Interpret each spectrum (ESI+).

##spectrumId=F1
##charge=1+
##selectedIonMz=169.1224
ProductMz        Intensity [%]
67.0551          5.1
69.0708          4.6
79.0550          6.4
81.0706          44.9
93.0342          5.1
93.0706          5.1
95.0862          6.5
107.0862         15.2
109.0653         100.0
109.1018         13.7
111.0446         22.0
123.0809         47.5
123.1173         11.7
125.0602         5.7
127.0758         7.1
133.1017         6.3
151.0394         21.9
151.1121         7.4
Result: The ion is C10H17O2+. Confidence 1.00. Eluted at 706 s.
Assigned peaks: 67.0551 = C5H7+; 69.0708 = C5H9+; 79.0550 = C6H7+; 81.0706 = C6H9+; 93.0706 = C7H9+; 95.0862 = C7H11+; 107.0862 = C8H11+; 109.0653 = C7H9O+; 109.1018 = C8H13+; 111.0446 = C6H7O2+; 123.0809 = C8H11O+; 123.1173 = C9H15+; 125.0602 = C7H9O2+; 127.0758 = C7H11O2+; 133.1017 = C10H13+; 151.1121 = C10H15O+

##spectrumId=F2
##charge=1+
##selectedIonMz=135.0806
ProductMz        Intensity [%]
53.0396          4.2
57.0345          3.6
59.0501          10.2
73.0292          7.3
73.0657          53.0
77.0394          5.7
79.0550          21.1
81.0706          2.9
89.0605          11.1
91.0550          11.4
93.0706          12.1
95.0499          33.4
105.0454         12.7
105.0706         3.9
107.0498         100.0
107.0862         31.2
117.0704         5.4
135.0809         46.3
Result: The ion is C9H11O+. Confidence 1.00. Eluted at 707 s.
Assigned peaks: 53.0396 = C4H5+; 59.0501 = C3H7O+; 77.0394 = C6H5+; 79.0550 = C6H7+; 91.0550 = C7H7+; 93.0706 = C7H9+; 95.0499 = C6H7O+; 107.0498 = C7H7O+; 107.0862 = C8H11+; 117.0704 = C9H9+; 135.0809 = C9H11O+ (precursor)

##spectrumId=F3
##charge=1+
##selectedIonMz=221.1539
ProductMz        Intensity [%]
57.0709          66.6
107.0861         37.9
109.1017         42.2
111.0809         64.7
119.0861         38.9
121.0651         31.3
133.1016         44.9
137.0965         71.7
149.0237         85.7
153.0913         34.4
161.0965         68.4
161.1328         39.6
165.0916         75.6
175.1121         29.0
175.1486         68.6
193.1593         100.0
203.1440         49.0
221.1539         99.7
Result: The ion is C14H21O2+. Confidence 0.99. Eluted at 707 s.
Assigned peaks: 57.0709 = C4H9+; 107.0861 = C8H11+; 109.1017 = C8H13+; 111.0809 = C7H11O+; 119.0861 = C9H11+; 121.0651 = C8H9O+; 133.1016 = C10H13+; 137.0965 = C9H13O+; 153.0913 = C9H13O2+; 161.0965 = C11H13O+; 161.1328 = C12H17+; 165.0916 = C10H13O2+; 175.1121 = C12H15O+; 175.1486 = C13H19+; 193.1593 = C13H21O+; 203.1440 = C14H19O+; 221.1539 = C14H21O2+ (precursor)

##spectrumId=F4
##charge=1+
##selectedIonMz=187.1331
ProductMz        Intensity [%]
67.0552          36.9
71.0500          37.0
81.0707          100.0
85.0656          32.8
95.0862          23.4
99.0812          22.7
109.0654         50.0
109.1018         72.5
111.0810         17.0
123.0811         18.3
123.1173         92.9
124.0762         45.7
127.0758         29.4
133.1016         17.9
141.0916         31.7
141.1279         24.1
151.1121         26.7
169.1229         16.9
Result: The ion is C10H19O3+. Confidence 1.00. Eluted at 707 s.
Assigned peaks: 67.0552 = C5H7+; 71.0500 = C4H7O+; 81.0707 = C6H9+; 85.0656 = C5H9O+; 95.0862 = C7H11+; 99.0812 = C6H11O+; 109.0654 = C7H9O+; 109.1018 = C8H13+; 111.0810 = C7H11O+; 123.0811 = C8H11O+; 123.1173 = C9H15+; 127.0758 = C7H11O2+; 133.1016 = C10H13+; 141.0916 = C8H13O2+; 141.1279 = C9H17O+; 151.1121 = C10H15O+; 169.1229 = C10H17O2+

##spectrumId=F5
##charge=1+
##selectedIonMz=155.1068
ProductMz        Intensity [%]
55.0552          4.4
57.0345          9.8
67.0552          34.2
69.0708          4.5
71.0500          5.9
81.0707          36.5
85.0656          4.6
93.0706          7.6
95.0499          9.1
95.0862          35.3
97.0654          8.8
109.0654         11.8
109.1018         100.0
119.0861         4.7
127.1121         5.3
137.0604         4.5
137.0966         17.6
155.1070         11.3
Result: C9H15O2+; most likely C9H14O2 as [M+H]+. No structure assigned. Confidence 0.82. Eluted at 708 s.
Candidates for C9H14O2 [M+H]+, with the chance of each: 0.11 5-pent-1-enyloxolan-2-one, CCCC=CC1CCC(=O)O1; 0.89 other
Assigned peaks: 55.0552 = C4H7+; 57.0345 = C3H5O+; 67.0552 = C5H7+; 69.0708 = C5H9+; 71.0500 = C4H7O+; 81.0707 = C6H9+; 85.0656 = C5H9O+; 93.0706 = C7H9+; 95.0499 = C6H7O+; 95.0862 = C7H11+; 97.0654 = C6H9O+; 109.0654 = C7H9O+; 109.1018 = C8H13+; 119.0861 = C9H11+; 127.1121 = C8H15O+; 137.0966 = C9H13O+; 155.1070 = C9H15O2+ (precursor)

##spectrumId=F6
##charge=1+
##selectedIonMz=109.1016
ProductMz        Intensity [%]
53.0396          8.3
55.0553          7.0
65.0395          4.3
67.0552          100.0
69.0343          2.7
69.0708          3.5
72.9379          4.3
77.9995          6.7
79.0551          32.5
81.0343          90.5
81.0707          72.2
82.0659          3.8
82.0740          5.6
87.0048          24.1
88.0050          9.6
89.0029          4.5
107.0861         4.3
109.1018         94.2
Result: The ion is C8H13+. Confidence 1.00. Eluted at 708 s.
Assigned peaks: 53.0396 = C4H5+; 55.0553 = C4H7+; 65.0395 = C5H5+; 67.0552 = C5H7+; 79.0551 = C6H7+; 81.0707 = C6H9+; 109.1018 = C8H13+ (precursor)

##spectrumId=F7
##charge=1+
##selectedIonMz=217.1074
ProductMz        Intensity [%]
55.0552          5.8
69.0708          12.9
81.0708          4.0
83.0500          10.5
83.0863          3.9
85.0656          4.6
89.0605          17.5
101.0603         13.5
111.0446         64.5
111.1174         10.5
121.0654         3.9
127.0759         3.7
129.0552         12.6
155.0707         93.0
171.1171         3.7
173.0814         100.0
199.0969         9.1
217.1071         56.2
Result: The ion is C10H17O5+. Confidence 0.99. Eluted at 708 s.
Assigned peaks: 55.0552 = C4H7+; 69.0708 = C5H9+; 83.0500 = C5H7O+; 85.0656 = C5H9O+; 89.0605 = C4H9O2+; 101.0603 = C5H9O2+; 111.0446 = C6H7O2+; 111.1174 = C8H15+; 129.0552 = C6H9O3+; 155.0707 = C8H11O3+; 173.0814 = C8H13O4+; 199.0969 = C10H15O4+; 217.1071 = C10H17O5+ (precursor)

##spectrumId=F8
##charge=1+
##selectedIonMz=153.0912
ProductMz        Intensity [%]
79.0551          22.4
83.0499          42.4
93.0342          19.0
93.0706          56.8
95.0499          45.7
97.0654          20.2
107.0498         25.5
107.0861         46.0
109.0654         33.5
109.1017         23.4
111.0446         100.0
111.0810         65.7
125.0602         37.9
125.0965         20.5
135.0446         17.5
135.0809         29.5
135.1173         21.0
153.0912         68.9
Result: The ion is C9H13O2+. Confidence 1.00. Eluted at 709 s.
Assigned peaks: 79.0551 = C6H7+; 83.0499 = C5H7O+; 93.0342 = C6H5O+; 93.0706 = C7H9+; 95.0499 = C6H7O+; 97.0654 = C6H9O+; 107.0498 = C7H7O+; 107.0861 = C8H11+; 109.0654 = C7H9O+; 109.1017 = C8H13+; 111.0446 = C6H7O2+; 111.0810 = C7H11O+; 125.0602 = C7H9O2+; 125.0965 = C8H13O+; 135.0809 = C9H11O+; 153.0912 = C9H13O2+ (precursor)

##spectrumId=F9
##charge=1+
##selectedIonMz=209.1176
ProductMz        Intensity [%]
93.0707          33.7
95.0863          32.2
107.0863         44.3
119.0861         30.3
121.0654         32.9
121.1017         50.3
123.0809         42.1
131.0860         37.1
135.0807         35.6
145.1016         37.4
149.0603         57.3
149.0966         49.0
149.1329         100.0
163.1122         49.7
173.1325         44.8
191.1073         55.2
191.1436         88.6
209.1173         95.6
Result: The ion is C12H17O3+. Confidence 0.99. Eluted at 709 s.
Assigned peaks: 93.0707 = C7H9+; 95.0863 = C7H11+; 107.0863 = C8H11+; 119.0861 = C9H11+; 121.0654 = C8H9O+; 121.1017 = C9H13+; 123.0809 = C8H11O+; 131.0860 = C10H11+; 135.0807 = C9H11O+; 145.1016 = C11H13+; 149.0603 = C9H9O2+; 149.0966 = C10H13O+; 163.1122 = C11H15O+; 191.1073 = C12H15O2+; 209.1173 = C12H17O3+ (precursor)

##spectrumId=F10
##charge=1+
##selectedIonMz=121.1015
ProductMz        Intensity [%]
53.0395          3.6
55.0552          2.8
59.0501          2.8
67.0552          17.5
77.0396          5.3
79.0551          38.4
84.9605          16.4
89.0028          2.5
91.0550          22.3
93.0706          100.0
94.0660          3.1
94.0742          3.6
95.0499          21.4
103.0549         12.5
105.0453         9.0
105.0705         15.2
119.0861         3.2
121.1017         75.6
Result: The ion is C9H13+. Confidence 1.00. Eluted at 710 s.
Candidates for C9H14O [M+H-H2O]+, with the chance of each: 0.06 2-methylocta-3,5,7-trien-2-ol, C=CC=CC=CC(C)(C)O; 0.06 nona-3,5,7-trien-2-ol, CC=CC=CC=CC(C)O; 0.04 2,6-dimethylhept-5-en-3-yn-2-ol, CC(C)=CC#CC(C)(C)O; 0.84 other
Assigned peaks: 67.0552 = C5H7+; 77.0396 = C6H5+; 79.0551 = C6H7+; 91.0550 = C7H7+; 93.0706 = C7H9+; 105.0705 = C8H9+; 121.1017 = C9H13+ (precursor)

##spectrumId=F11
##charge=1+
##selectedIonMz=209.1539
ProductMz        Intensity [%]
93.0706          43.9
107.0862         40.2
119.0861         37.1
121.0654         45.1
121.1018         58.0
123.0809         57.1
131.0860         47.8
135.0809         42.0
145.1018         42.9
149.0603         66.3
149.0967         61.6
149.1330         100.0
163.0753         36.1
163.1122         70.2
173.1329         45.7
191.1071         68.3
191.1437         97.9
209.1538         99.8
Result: The ion is C13H21O2+. Confidence 1.00. Eluted at 711 s.
Assigned peaks: 93.0706 = C7H9+; 107.0862 = C8H11+; 119.0861 = C9H11+; 121.0654 = C8H9O+; 121.1018 = C9H13+; 123.0809 = C8H11O+; 131.0860 = C10H11+; 135.0809 = C9H11O+; 145.1018 = C11H13+; 149.0967 = C10H13O+; 149.1330 = C11H17+; 163.1122 = C11H15O+; 173.1329 = C13H17+; 191.1437 = C13H19O+; 209.1538 = C13H21O2+ (precursor)

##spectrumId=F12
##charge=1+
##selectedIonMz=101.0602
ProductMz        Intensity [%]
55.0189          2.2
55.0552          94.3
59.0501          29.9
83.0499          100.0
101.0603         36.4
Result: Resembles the [M+H]+ spectrum of a known compound (Cc1cc(O)c(C)o1, m/z 113.0597); the precursor differs by -C. (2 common, 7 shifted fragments) Formula C5H8O2, [M+H]+. The formula is firmer than the structure. Eluted at 711 s.
Assigned peaks: 55.0189 = C3H3O+; 55.0552 = C4H7+; 59.0501 = C3H7O+; 83.0499 = C5H7O+; 101.0603 = C5H9O2+ (precursor)

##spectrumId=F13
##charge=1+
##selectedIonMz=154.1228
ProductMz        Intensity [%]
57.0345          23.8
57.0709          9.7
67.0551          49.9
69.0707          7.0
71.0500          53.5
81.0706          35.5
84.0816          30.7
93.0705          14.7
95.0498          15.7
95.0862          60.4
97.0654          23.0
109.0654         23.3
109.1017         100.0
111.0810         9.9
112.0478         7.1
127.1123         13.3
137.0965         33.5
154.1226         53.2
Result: The ion is C9H16NO+. Confidence 0.99. Eluted at 711 s.
Assigned peaks: 57.0345 = C3H5O+; 57.0709 = C4H9+; 67.0551 = C5H7+; 69.0707 = C5H9+; 71.0500 = C4H7O+; 81.0706 = C6H9+; 84.0816 = C5H10N+; 93.0705 = C7H9+; 95.0498 = C6H7O+; 95.0862 = C7H11+; 97.0654 = C6H9O+; 109.0654 = C7H9O+; 109.1017 = C8H13+; 111.0810 = C7H11O+; 127.1123 = C8H15O+; 137.0965 = C9H13O+; 154.1226 = C9H16NO+ (precursor)

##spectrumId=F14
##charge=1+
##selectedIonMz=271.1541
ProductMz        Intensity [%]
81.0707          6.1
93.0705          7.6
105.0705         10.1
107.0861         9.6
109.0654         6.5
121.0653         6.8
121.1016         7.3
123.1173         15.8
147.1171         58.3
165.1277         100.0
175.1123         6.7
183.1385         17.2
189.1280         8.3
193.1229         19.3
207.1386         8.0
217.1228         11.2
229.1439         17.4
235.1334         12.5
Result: C14H23O5+; most likely C14H22O5 as [M+H]+. No structure assigned. Confidence 0.92. Eluted at 712 s.
Assigned peaks: 81.0707 = C6H9+; 93.0705 = C7H9+; 105.0705 = C8H9+; 107.0861 = C8H11+; 109.0654 = C7H9O+; 121.0653 = C8H9O+; 121.1016 = C9H13+; 123.1173 = C9H15+; 147.1171 = C11H15+; 165.1277 = C11H17O+; 175.1123 = C12H15O+; 183.1385 = C11H19O2+; 189.1280 = C13H17O+; 193.1229 = C12H17O2+; 207.1386 = C13H19O2+; 217.1228 = C14H17O2+; 229.1439 = C12H21O4+; 235.1334 = C14H19O3+

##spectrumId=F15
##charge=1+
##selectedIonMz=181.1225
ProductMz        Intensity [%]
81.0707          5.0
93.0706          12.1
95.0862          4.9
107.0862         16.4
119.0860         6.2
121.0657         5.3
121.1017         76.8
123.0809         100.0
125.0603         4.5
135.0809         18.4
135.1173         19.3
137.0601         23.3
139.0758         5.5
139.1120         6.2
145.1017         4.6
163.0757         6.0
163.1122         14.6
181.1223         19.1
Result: The ion is C11H17O2+. Confidence 1.00. Eluted at 712 s.
Assigned peaks: 81.0707 = C6H9+; 93.0706 = C7H9+; 95.0862 = C7H11+; 107.0862 = C8H11+; 119.0860 = C9H11+; 121.0657 = C8H9O+; 121.1017 = C9H13+; 123.0809 = C8H11O+; 125.0603 = C7H9O2+; 135.0809 = C9H11O+; 135.1173 = C10H15+; 137.0601 = C8H9O2+; 139.0758 = C8H11O2+; 139.1120 = C9H15O+; 145.1017 = C11H13+; 163.1122 = C11H15O+; 181.1223 = C11H17O2+ (precursor)

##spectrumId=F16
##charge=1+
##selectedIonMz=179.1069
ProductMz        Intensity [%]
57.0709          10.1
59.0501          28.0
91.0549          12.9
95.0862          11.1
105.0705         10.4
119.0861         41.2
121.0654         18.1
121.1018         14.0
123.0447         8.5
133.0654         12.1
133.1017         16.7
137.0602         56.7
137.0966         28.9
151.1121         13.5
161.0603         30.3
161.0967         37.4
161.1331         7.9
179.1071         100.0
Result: The ion is C11H15O2+. Confidence 1.00. Eluted at 712 s.
Assigned peaks: 57.0709 = C4H9+; 59.0501 = C3H7O+; 91.0549 = C7H7+; 95.0862 = C7H11+; 105.0705 = C8H9+; 119.0861 = C9H11+; 121.0654 = C8H9O+; 121.1018 = C9H13+; 123.0447 = C7H7O2+; 133.0654 = C9H9O+; 133.1017 = C10H13+; 137.0602 = C8H9O2+; 137.0966 = C9H13O+; 151.1121 = C10H15O+; 161.0967 = C11H13O+; 179.1071 = C11H15O2+ (precursor)

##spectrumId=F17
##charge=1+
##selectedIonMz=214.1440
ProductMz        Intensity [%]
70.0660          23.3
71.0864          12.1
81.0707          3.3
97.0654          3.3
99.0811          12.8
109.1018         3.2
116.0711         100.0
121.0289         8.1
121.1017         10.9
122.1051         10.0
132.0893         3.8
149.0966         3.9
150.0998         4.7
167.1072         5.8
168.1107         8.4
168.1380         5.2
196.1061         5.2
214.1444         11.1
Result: C11H20NO3+; most likely C11H19NO3 as [M+H]+. No structure assigned. Likely class: Carboxylic acids and derivatives. Confidence 0.89. Eluted at 712 s.
Candidates for C11H19NO3 [M+H]+, with the chance of each: 0.11 1-(4-methylpentanoyl)pyrrolidine-2-carboxylic acid, CC(C)CCC(=O)N1CCCC1C(=O)O (in silico); 0.08 1-hexanoylpyrrolidine-2-carboxylic acid, CCCCCC(=O)N1CCCC1C(=O)O; 0.81 other
Assigned peaks: 70.0660 = C4H8N+; 71.0864 = C5H11+; 99.0811 = C6H11O+; 116.0711 = C5H10NO2+; 121.1017 = C9H13+; 167.1072 = C10H15O2+; 214.1444 = C11H20NO3+ (precursor)

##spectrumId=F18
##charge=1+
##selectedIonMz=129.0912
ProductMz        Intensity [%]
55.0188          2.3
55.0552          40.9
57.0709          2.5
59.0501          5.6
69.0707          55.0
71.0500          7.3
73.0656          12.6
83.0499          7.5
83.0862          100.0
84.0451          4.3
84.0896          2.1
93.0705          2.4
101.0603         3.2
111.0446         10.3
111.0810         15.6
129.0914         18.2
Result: C7H13O2+; most likely C7H12O2 as [M+H]+. No structure assigned. Confidence 0.90. Eluted at 713 s.
Assigned peaks: 55.0552 = C4H7+; 59.0501 = C3H7O+; 69.0707 = C5H9+; 71.0500 = C4H7O+; 73.0656 = C4H9O+; 83.0499 = C5H7O+; 83.0862 = C6H11+; 111.0810 = C7H11O+; 129.0914 = C7H13O2+ (precursor)

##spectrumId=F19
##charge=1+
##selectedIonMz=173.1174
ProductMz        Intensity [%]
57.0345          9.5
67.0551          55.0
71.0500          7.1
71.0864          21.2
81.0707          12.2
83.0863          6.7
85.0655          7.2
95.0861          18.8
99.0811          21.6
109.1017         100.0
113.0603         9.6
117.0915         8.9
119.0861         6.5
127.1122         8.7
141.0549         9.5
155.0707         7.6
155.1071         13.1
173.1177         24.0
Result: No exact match. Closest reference: FA 9:2 ([M+H]+ 155.1067), shifted by +18.0106 (+H2O). (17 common, 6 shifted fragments) Ion formula C9H17O3+. Probably water added: a hydrated form, or a less dehydrated ion of the same compound; the site is not known. Treat the relationship as a lead only. Eluted at 715 s.
Assigned peaks: 57.0345 = C3H5O+; 67.0551 = C5H7+; 71.0500 = C4H7O+; 81.0707 = C6H9+; 83.0863 = C6H11+; 85.0655 = C5H9O+; 95.0861 = C7H11+; 99.0811 = C6H11O+; 109.1017 = C8H13+; 113.0603 = C6H9O2+; 117.0915 = C6H13O2+; 119.0861 = C9H11+; 127.1122 = C8H15O+; 155.1071 = C9H15O2+; 173.1177 = C9H17O3+ (precursor)

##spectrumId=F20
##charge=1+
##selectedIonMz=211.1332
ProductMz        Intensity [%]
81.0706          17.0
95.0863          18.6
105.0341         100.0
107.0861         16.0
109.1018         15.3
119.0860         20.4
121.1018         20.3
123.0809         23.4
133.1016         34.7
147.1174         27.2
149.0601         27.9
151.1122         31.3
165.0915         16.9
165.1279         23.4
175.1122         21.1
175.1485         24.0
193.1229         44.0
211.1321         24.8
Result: C12H19O3+; most likely C12H18O3 as [M+H]+. No structure assigned. Confidence 0.78. Eluted at 716 s.
Assigned peaks: 81.0706 = C6H9+; 95.0863 = C7H11+; 105.0341 = C7H5O+; 107.0861 = C8H11+; 109.1018 = C8H13+; 119.0860 = C9H11+; 121.1018 = C9H13+; 123.0809 = C8H11O+; 133.1016 = C10H13+; 147.1174 = C11H15+; 149.0601 = C9H9O2+; 151.1122 = C10H15O+; 165.0915 = C10H13O2+; 165.1279 = C11H17O+; 175.1122 = C12H15O+; 193.1229 = C12H17O2+; 211.1321 = C12H19O3+ (precursor)

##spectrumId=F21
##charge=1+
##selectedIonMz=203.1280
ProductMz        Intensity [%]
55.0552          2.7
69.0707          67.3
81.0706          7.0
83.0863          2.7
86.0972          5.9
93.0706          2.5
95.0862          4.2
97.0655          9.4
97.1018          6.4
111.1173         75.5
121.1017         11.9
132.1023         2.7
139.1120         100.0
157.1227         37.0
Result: The ion is C10H19O4+. Confidence 1.00. Eluted at 716 s.
Assigned peaks: 69.0707 = C5H9+; 81.0706 = C6H9+; 95.0862 = C7H11+; 97.0655 = C6H9O+; 97.1018 = C7H13+; 111.1173 = C8H15+; 121.1017 = C9H13+; 139.1120 = C9H15O+; 157.1227 = C9H17O2+

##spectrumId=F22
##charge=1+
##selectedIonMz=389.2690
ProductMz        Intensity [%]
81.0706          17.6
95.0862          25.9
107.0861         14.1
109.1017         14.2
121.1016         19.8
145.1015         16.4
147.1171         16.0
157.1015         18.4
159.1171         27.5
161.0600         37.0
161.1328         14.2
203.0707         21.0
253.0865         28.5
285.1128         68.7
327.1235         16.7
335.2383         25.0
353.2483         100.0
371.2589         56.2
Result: The ion is C24H37O4+. Confidence 0.99. Eluted at 717 s.
Assigned peaks: 81.0706 = C6H9+; 95.0862 = C7H11+; 107.0861 = C8H11+; 109.1017 = C8H13+; 121.1016 = C9H13+; 145.1015 = C11H13+; 147.1171 = C11H15+; 157.1015 = C12H13+; 159.1171 = C12H15+; 161.0600 = C10H9O2+; 161.1328 = C12H17+; 203.0707 = C12H11O3+; 335.2383 = C24H31O+; 353.2483 = C24H33O2+; 371.2589 = C24H35O3+

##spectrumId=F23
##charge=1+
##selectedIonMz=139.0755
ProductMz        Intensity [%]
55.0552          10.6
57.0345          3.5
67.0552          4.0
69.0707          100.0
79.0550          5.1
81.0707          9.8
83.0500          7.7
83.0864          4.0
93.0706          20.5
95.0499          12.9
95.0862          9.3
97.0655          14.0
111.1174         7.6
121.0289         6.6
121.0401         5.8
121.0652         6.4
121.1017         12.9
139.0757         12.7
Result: The ion is C8H11O2+. Confidence 1.00. Eluted at 717 s.
Assigned peaks: 55.0552 = C4H7+; 69.0707 = C5H9+; 79.0550 = C6H7+; 81.0707 = C6H9+; 83.0500 = C5H7O+; 93.0706 = C7H9+; 95.0499 = C6H7O+; 95.0862 = C7H11+; 97.0655 = C6H9O+; 121.0652 = C8H9O+; 139.0757 = C8H11O2+ (precursor)

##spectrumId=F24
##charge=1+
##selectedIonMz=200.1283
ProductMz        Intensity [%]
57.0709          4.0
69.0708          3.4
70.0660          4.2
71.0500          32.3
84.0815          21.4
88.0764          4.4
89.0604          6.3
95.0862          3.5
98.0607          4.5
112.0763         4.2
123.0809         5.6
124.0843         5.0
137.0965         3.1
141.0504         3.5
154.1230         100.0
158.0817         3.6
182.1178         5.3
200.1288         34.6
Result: The ion is C10H18NO3+. Confidence 1.00. Eluted at 718 s.
Candidates for C10H17NO3 [M+H]+, with the chance of each: 0.16 CC(C)CC1=NC(C)(C(C)O)OC1=O; 0.84 other
Assigned peaks: 70.0660 = C4H8N+; 71.0500 = C4H7O+; 84.0815 = C5H10N+; 88.0764 = C4H10NO+; 89.0604 = C4H9O2+; 98.0607 = C5H8NO+; 112.0763 = C6H10NO+; 123.0809 = C8H11O+; 154.1230 = C9H16NO+; 182.1178 = C10H16NO2+; 200.1288 = C10H18NO3+ (precursor)

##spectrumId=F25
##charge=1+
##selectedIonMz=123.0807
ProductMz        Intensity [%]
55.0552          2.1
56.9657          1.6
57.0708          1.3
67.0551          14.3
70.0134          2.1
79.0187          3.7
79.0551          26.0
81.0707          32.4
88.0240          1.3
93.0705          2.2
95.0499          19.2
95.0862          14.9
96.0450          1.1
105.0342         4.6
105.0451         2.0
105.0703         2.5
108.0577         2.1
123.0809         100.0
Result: The ion is C8H11O+. Confidence 1.00. Eluted at 718 s.
Assigned peaks: 55.0552 = C4H7+; 57.0708 = C4H9+; 67.0551 = C5H7+; 79.0187 = C5H3O+; 79.0551 = C6H7+; 81.0707 = C6H9+; 93.0705 = C7H9+; 95.0499 = C6H7O+; 95.0862 = C7H11+; 105.0703 = C8H9+; 123.0809 = C8H11O+ (precursor)

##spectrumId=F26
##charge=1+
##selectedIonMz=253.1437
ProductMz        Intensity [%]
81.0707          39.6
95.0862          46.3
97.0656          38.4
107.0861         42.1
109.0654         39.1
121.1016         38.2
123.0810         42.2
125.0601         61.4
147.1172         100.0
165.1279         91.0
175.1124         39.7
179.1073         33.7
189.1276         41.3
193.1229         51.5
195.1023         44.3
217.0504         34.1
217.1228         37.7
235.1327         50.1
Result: The ion is C14H21O4+. Confidence 1.00. Eluted at 718 s.
Assigned peaks: 81.0707 = C6H9+; 95.0862 = C7H11+; 97.0656 = C6H9O+; 107.0861 = C8H11+; 109.0654 = C7H9O+; 121.1016 = C9H13+; 123.0810 = C8H11O+; 125.0601 = C7H9O2+; 147.1172 = C11H15+; 165.1279 = C11H17O+; 175.1124 = C12H15O+; 179.1073 = C11H15O2+; 189.1276 = C13H17O+; 193.1229 = C12H17O2+; 195.1023 = C11H15O3+; 217.1228 = C14H17O2+

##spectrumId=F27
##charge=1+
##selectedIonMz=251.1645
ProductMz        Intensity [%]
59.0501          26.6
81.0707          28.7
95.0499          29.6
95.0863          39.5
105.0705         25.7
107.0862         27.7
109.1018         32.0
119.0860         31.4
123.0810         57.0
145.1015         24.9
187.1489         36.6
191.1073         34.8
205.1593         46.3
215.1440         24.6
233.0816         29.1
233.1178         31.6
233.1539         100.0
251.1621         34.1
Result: C15H23O3+; most likely C15H22O3 as [M+H]+. No structure assigned. Confidence 0.95. Eluted at 719 s.
Assigned peaks: 59.0501 = C3H7O+; 81.0707 = C6H9+; 95.0499 = C6H7O+; 95.0863 = C7H11+; 105.0705 = C8H9+; 107.0862 = C8H11+; 109.1018 = C8H13+; 119.0860 = C9H11+; 123.0810 = C8H11O+; 145.1015 = C11H13+; 187.1489 = C14H19+; 191.1073 = C12H15O2+; 205.1593 = C14H21O+; 215.1440 = C15H19O+; 233.1539 = C15H21O2+

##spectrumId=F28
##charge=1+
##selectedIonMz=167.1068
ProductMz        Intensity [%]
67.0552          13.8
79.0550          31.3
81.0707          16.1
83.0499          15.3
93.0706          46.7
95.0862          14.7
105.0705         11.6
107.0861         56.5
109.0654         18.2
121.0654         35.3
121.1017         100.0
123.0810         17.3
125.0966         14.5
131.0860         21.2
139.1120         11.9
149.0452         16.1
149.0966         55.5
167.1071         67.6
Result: The ion is C10H15O2+. Confidence 1.00. Eluted at 719 s.
Assigned peaks: 67.0552 = C5H7+; 79.0550 = C6H7+; 81.0707 = C6H9+; 83.0499 = C5H7O+; 93.0706 = C7H9+; 95.0862 = C7H11+; 105.0705 = C8H9+; 107.0861 = C8H11+; 109.0654 = C7H9O+; 121.0654 = C8H9O+; 121.1017 = C9H13+; 123.0810 = C8H11O+; 125.0966 = C8H13O+; 131.0860 = C10H11+; 139.1120 = C9H15O+; 149.0966 = C10H13O+; 167.1071 = C10H15O2+ (precursor)

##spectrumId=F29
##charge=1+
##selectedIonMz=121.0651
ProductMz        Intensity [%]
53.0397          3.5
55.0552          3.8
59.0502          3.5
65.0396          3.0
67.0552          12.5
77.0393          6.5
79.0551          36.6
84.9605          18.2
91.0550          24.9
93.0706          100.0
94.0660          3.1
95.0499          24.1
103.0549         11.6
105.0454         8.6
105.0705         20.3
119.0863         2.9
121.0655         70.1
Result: The ion is C8H9O+. Confidence 1.00. Eluted at 719 s.
Assigned peaks: 67.0552 = C5H7+; 77.0393 = C6H5+; 79.0551 = C6H7+; 91.0550 = C7H7+; 93.0706 = C7H9+; 95.0499 = C6H7O+; 103.0549 = C8H7+; 121.0655 = C8H9O+ (precursor)

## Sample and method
Source: Mus musculus
Mass spectrometer: Q-Exactive
Preparation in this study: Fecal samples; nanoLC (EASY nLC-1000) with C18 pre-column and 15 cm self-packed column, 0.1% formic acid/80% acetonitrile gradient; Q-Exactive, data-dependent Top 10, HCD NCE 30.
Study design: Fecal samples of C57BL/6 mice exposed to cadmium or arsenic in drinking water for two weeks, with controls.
Strain: C57BL/6
Method: nanoLC Q-Exactive positive DDA
Material: feces
Medium: drinking water
Time: 2 weeks exposure
Dataset: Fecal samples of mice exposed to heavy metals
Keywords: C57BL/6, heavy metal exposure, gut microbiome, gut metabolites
